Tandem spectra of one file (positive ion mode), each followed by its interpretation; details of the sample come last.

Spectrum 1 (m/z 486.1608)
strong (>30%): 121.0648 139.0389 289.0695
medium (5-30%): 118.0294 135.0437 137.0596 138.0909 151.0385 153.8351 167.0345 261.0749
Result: Composition C21H28NO12+; not identified further. (p = 1.00). tR 2.0 min.
Fragment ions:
m/z 121.0648 C8H9O+
m/z 135.0437 C8H7O2+
m/z 137.0596 C8H9O2+
m/z 139.0389 C7H7O3+
m/z 151.0385 C8H7O3+
m/z 167.0345 C8H7O4+
m/z 261.0749 C14H13O5+

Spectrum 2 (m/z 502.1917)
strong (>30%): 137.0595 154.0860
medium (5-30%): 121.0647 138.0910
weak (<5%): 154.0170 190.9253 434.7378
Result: Ion formula probably C22H32NO12+. Another ion of the same compound would help confirm this. (p = 0.59). tR 1.9 min.
Fragment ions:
m/z 121.0647 C8H9O+
m/z 137.0595 C8H9O2+
m/z 138.0910 C8H12NO+
m/z 154.0860 C8H12NO2+

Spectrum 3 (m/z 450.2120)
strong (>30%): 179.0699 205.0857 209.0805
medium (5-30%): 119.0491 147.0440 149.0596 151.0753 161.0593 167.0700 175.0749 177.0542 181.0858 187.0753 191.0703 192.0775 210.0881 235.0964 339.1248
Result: Composition C23H32NO8+; not identified further. (p = 0.95). tR 3.8 min.
Fragment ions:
m/z 119.0491 C8H7O+
m/z 147.0440 C9H7O2+
m/z 149.0596 C9H9O2+
m/z 151.0753 C9H11O2+
m/z 161.0593 C10H9O2+
m/z 167.0700 C9H11O3+
m/z 175.0749 C11H11O2+
m/z 177.0542 C10H9O3+
m/z 179.0699 C10H11O3+
m/z 181.0858 C10H13O3+
m/z 187.0753 C12H11O2+
m/z 191.0703 C11H11O3+
m/z 192.0775 C11H12O3+•
m/z 205.0857 C12H13O3+
m/z 209.0805 C11H13O4+
m/z 235.0964 C13H15O4+

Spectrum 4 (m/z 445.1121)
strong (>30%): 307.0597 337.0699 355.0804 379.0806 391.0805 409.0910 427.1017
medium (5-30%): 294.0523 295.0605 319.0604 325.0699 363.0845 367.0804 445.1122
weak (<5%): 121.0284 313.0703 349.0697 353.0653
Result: Composition C22H21O10+; not identified further. (p = 0.99). tR 4.0 min.
Fragment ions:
m/z 295.0605 C17H11O5+
m/z 307.0597 C18H11O5+
m/z 313.0703 C17H13O6+
m/z 319.0604 C19H11O5+
m/z 325.0699 C18H13O6+
m/z 337.0699 C19H13O6+
m/z 355.0804 C19H15O7+ loss of C3H6O3
m/z 367.0804 C20H15O7+ loss of C2H6O3
m/z 379.0806 C21H15O7+ loss of CH6O3
m/z 391.0805 C22H15O7+ loss of 3 H2O
m/z 409.0910 C22H17O8+ loss of 2 H2O
m/z 427.1017 C22H19O9+ loss of H2O
m/z 445.1122 C22H21O10+ (precursor)

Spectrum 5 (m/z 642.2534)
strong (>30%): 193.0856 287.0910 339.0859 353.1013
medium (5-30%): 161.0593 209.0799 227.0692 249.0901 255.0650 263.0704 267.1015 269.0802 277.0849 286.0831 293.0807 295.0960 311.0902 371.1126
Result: C33H40NO12+; most likely C33H36O12 as [M+NH4]+. No structure assigned. (p = 0.94). tR 4.5 min.
Fragment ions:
m/z 161.0593 C10H9O2+
m/z 193.0856 C11H13O3+
m/z 209.0799 C11H13O4+
m/z 249.0901 C17H13O2+
m/z 255.0650 C15H11O4+
m/z 263.0704 C17H11O3+
m/z 267.1015 C17H15O3+
m/z 269.0802 C16H13O4+
m/z 277.0849 C18H13O3+
m/z 286.0831 C16H14O5+•
m/z 287.0910 C16H15O5+
m/z 293.0807 C18H13O4+
m/z 295.0960 C18H15O4+
m/z 311.0902 C18H15O5+
m/z 339.0859 C19H15O6+
m/z 353.1013 C20H17O6+
m/z 371.1126 C20H19O7+

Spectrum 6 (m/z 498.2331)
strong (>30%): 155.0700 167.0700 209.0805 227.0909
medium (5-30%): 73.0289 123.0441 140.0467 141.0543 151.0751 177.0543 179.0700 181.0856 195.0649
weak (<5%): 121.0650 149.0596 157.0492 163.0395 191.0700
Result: C24H36NO10+; most likely C24H32O10 as [M+NH4]+. No structure assigned. (p = 0.91). tR 1.9 min.
Fragment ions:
m/z 73.0289 C3H5O2+
m/z 121.0650 C8H9O+
m/z 123.0441 C7H7O2+
m/z 141.0543 C7H9O3+
m/z 149.0596 C9H9O2+
m/z 151.0751 C9H11O2+
m/z 155.0700 C8H11O3+
m/z 157.0492 C7H9O4+
m/z 163.0395 C9H7O3+
m/z 167.0700 C9H11O3+
m/z 177.0543 C10H9O3+
m/z 179.0700 C10H11O3+
m/z 181.0856 C10H13O3+
m/z 191.0700 C11H11O3+
m/z 195.0649 C10H11O4+
m/z 209.0805 C11H13O4+
m/z 227.0909 C11H15O5+

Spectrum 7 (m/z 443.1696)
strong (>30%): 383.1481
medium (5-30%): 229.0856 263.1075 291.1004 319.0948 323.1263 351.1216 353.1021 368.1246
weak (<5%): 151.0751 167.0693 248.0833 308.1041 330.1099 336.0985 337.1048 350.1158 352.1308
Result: Composition C24H27O8+; not identified further. (p = 1.00). tR 4.7 min.
Fragment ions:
m/z 229.0856 C14H13O3+
m/z 263.1075 C18H15O2+
m/z 351.1216 C21H19O5+ loss of C3H8O3
m/z 353.1021 C20H17O6+ loss of C4H10O2
m/z 368.1246 C21H20O6+•
m/z 383.1481 C22H23O6+ loss of C2H4O2

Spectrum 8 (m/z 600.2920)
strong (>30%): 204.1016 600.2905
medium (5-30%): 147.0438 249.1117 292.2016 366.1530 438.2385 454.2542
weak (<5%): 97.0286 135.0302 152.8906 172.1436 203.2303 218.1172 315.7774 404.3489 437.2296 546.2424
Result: C31H42N3O9+; most likely C31H41N3O9 as [M+H]+. No structure assigned. (p = 0.95). tR 3.7 min.
Fragment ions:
m/z 97.0286 C5H5O2+
m/z 147.0438 C9H7O2+
m/z 204.1016 C12H14NO2+
m/z 218.1172 C13H16NO2+
m/z 249.1117 C14H17O4+
m/z 292.2016 C16H26N3O2+
m/z 437.2296 C22H33N2O7+
m/z 438.2385 C25H32N3O4+
m/z 454.2542 C22H36N3O7+
m/z 600.2905 C31H42N3O9+ (precursor)
Possible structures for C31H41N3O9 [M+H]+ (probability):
O=C(C=Cc1ccc(O)cc1)NCCCCNCCCNC(=O)C=Cc1ccc(OC2OC(CO)C(O)C(O)C2O)cc1 (in silico) (0.07)
O=C(C=Cc1ccc(OC2OC(CO)C(O)C(O)C2O)cc1)NCCCCNCCCNC(=O)C=Cc1ccc(O)cc1 (in silico) (0.04)
not listed (0.89)

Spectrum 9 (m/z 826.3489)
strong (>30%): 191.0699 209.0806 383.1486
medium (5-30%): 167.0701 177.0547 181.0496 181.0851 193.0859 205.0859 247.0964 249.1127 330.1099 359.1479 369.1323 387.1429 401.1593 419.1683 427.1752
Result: Composition C39H56NO18+; not identified further. (p = 0.94). tR 4.6 min.
Fragment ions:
m/z 167.0701 C9H11O3+
m/z 177.0547 C10H9O3+
m/z 181.0496 C9H9O4+
m/z 181.0851 C10H13O3+
m/z 191.0699 C11H11O3+
m/z 193.0859 C11H13O3+
m/z 205.0859 C12H13O3+
m/z 209.0806 C11H13O4+
m/z 247.0964 C14H15O4+
m/z 249.1127 C14H17O4+
m/z 330.1099 C18H18O6+•
m/z 359.1479 C20H23O6+
m/z 369.1323 C21H21O6+
m/z 383.1486 C22H23O6+
m/z 387.1429 C21H23O7+
m/z 401.1593 C22H25O7+
m/z 419.1683 C32H21N+•
m/z 427.1752 C24H27O7+

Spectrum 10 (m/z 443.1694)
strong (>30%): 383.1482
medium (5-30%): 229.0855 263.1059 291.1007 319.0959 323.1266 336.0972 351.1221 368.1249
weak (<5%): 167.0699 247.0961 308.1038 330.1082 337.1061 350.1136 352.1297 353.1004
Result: Composition C24H27O8+; not identified further. (p = 1.00). tR 4.3 min.
Fragment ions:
m/z 229.0855 C14H13O3+
m/z 263.1059 C18H15O2+
m/z 291.1007 C19H15O3+
m/z 323.1266 C20H19O4+
m/z 351.1221 C21H19O5+ loss of C3H8O3
m/z 368.1249 C21H20O6+•
m/z 383.1482 C22H23O6+ loss of C2H4O2

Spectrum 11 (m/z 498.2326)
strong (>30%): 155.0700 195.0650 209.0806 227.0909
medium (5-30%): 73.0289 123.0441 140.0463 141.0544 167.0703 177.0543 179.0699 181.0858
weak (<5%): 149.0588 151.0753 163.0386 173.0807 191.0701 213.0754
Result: C24H36NO10+; most likely C24H32O10 as [M+NH4]+. No structure assigned. (p = 0.97). tR 3.5 min.
Fragment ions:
m/z 73.0289 C3H5O2+
m/z 123.0441 C7H7O2+
m/z 140.0463 C7H8O3+•
m/z 141.0544 C7H9O3+
m/z 149.0588 C9H9O2+
m/z 151.0753 C9H11O2+
m/z 155.0700 C8H11O3+
m/z 167.0703 C9H11O3+
m/z 177.0543 C10H9O3+
m/z 179.0699 C10H11O3+
m/z 181.0858 C10H13O3+
m/z 191.0701 C11H11O3+
m/z 195.0650 C10H11O4+
m/z 209.0806 C11H13O4+
m/z 227.0909 C11H15O5+

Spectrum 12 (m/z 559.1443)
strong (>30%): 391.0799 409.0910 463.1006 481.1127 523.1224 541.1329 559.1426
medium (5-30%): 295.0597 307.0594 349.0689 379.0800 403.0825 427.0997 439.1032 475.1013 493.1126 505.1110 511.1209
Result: Composition C27H27O13+; not identified further. (p = 1.00). tR 4.7 min.
Fragment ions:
m/z 295.0597 C17H11O5+
m/z 307.0594 C18H11O5+
m/z 379.0800 C21H15O7+
m/z 391.0799 C22H15O7+
m/z 409.0910 C22H17O8+
m/z 439.1032 C23H19O9+
m/z 463.1006 C25H19O9+ loss of C2H8O4
m/z 475.1013 C26H19O9+ loss of CH8O4
m/z 481.1127 C25H21O10+ loss of C2H6O3
m/z 493.1126 C26H21O10+ loss of CH6O3
m/z 505.1110 C27H21O10+ loss of 3 H2O
m/z 523.1224 C27H23O11+ loss of 2 H2O
m/z 541.1329 C27H25O12+ loss of H2O
m/z 559.1426 C27H27O13+ (precursor)

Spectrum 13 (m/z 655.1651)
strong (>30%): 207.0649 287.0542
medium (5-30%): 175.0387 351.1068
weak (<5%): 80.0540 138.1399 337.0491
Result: Composition C32H31O15+; not identified further. (p = 1.00). tR 4.8 min.
Fragment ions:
m/z 175.0387 C10H7O3+
m/z 207.0649 C11H11O4+
m/z 287.0542 C15H11O6+
m/z 351.1068 C17H19O8+

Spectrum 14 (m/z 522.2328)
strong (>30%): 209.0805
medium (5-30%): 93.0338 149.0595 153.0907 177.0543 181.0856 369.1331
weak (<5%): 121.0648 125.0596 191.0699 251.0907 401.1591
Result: C26H36NO10+; most likely C26H32O10 as [M+NH4]+. No structure assigned. (p = 0.96). tR 4.4 min.
Fragment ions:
m/z 93.0338 C6H5O+
m/z 121.0648 C8H9O+
m/z 149.0595 C9H9O2+
m/z 153.0907 C9H13O2+
m/z 177.0543 C10H9O3+
m/z 181.0856 C10H13O3+
m/z 209.0805 C11H13O4+

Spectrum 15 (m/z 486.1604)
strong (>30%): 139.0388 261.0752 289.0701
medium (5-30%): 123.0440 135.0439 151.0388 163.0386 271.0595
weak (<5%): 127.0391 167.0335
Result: C21H28NO12+; most likely C21H24O12 as [M+NH4]+. No structure assigned. (p = 0.99). tR 2.4 min.
Fragment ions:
m/z 123.0440 C7H7O2+
m/z 135.0439 C8H7O2+
m/z 139.0388 C7H7O3+
m/z 151.0388 C8H7O3+
m/z 163.0386 C9H7O3+
m/z 261.0752 C14H13O5+
m/z 289.0701 C15H13O6+
Possible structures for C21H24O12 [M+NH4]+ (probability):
OCC1OC(OC2(O)Cc3c(O)cc(O)cc3OC2c2ccc(O)c(O)c2)C(O)C(O)C1O (0.43)
OCC1OC(OC2(c3ccc(O)c(O)c3)Oc3cc(O)cc(O)c3CC2O)C(O)C(O)C1O (0.12)
Catechin-4-ol 3-O-glycopyranoside, OCC1OC(OC2C(O)c3c(O)cc(O)cc3OC2c2ccc(O)c(O)c2)C(O)C(O)C1O (0.03)
not listed (0.42)

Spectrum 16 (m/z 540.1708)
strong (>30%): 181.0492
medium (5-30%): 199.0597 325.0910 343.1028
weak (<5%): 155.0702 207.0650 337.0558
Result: C24H30NO13+; most likely C24H26O13 as [M+NH4]+. No structure assigned. Likely class: Tannins. (p = 0.98). tR 4.8 min.
Fragment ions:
m/z 181.0492 C9H9O4+
m/z 199.0597 C9H11O5+
m/z 325.0910 C15H17O8+
m/z 343.1028 C15H19O9+
Possible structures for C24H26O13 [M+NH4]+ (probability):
COc1cc(C(=O)OCC2OC(Oc3ccccc3C3OC3C(=O)O)C(O)C(O)C2O)cc(OC)c1O (in silico) (0.06)
COc1cc(C(=O)OCC2OC(Oc3ccc(C=CC(=O)O)cc3O)C(O)C(O)C2O)cc(OC)c1O (in silico) (0.04)
not listed (0.90)

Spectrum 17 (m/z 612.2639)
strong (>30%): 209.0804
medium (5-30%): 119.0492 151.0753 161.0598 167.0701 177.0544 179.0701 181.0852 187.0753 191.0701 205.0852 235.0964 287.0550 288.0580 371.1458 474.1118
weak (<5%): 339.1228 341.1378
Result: C29H42NO13+; most likely C29H38O13 as [M+NH4]+. No structure assigned. (p = 0.96). tR 3.4 min.
Fragment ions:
m/z 119.0492 C8H7O+
m/z 151.0753 C9H11O2+
m/z 161.0598 C10H9O2+
m/z 167.0701 C9H11O3+
m/z 177.0544 C10H9O3+
m/z 179.0701 C10H11O3+
m/z 181.0852 C10H13O3+
m/z 187.0753 C12H11O2+
m/z 191.0701 C11H11O3+
m/z 205.0852 C12H13O3+
m/z 209.0804 C11H13O4+
m/z 235.0964 C13H15O4+
m/z 287.0550 C15H11O6+
m/z 341.1378 C20H21O5+

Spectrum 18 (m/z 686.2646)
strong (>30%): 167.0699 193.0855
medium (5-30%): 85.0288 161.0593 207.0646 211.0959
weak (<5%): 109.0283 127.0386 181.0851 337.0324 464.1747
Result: C31H44NO16+; most likely C31H40O16 as [M+NH4]+. No structure assigned. (p = 0.95). tR 4.9 min.
Fragment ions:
m/z 85.0288 C4H5O2+
m/z 127.0386 C6H7O3+
m/z 161.0593 C10H9O2+
m/z 167.0699 C9H11O3+
m/z 193.0855 C11H13O3+
m/z 207.0646 C11H11O4+
m/z 211.0959 C11H15O4+

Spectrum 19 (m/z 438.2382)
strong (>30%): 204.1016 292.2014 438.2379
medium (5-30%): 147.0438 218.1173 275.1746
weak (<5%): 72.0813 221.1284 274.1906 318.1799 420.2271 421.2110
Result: Formula C25H31N3O4, ion [M+H]+. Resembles Dicoumaroyl Spermidine (O=C(C=Cc1ccc(O)cc1)NCCCCNCCCNC(=O)C=Cc1ccc(O)cc1) but not peak for peak; possibly an isomer. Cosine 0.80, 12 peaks. tR 4.3 min.
Fragment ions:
m/z 72.0813 C4H10N+
m/z 147.0438 C9H7O2+
m/z 204.1016 C12H14NO2+
m/z 221.1284 C12H17N2O2+
m/z 274.1906 C16H24N3O+
m/z 275.1746 C16H23N2O2+
m/z 292.2014 C16H26N3O2+
m/z 420.2271 C25H30N3O3+ loss of H2O
m/z 421.2110 C25H29N2O4+ loss of NH3
m/z 438.2379 C25H32N3O4+ (precursor)

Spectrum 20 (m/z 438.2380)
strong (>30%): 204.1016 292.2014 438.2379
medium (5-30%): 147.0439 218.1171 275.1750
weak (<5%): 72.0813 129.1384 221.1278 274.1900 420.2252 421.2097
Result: [M+H]+ of C25H31N3O4. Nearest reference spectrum Dicoumaroyl Spermidine, O=C(C=Cc1ccc(O)cc1)NCCCCNCCCNC(=O)C=Cc1ccc(O)cc1; the fit is partial, so an isomer is as likely. tR 3.9 min.
Fragment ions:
m/z 72.0813 C4H10N+
m/z 129.1384 C7H17N2+
m/z 147.0439 C9H7O2+
m/z 204.1016 C12H14NO2+
m/z 221.1278 C12H17N2O2+
m/z 275.1750 C16H23N2O2+
m/z 292.2014 C16H26N3O2+
m/z 438.2379 C25H32N3O4+ (precursor)

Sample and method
Source: Thunbergia mysorensis
Mass spectrometer: Orbitrap Fusion
Material: stem
Setting: botanical garden, adult live plants
Study: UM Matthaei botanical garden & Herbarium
Tags: Plant peptides
MassIVE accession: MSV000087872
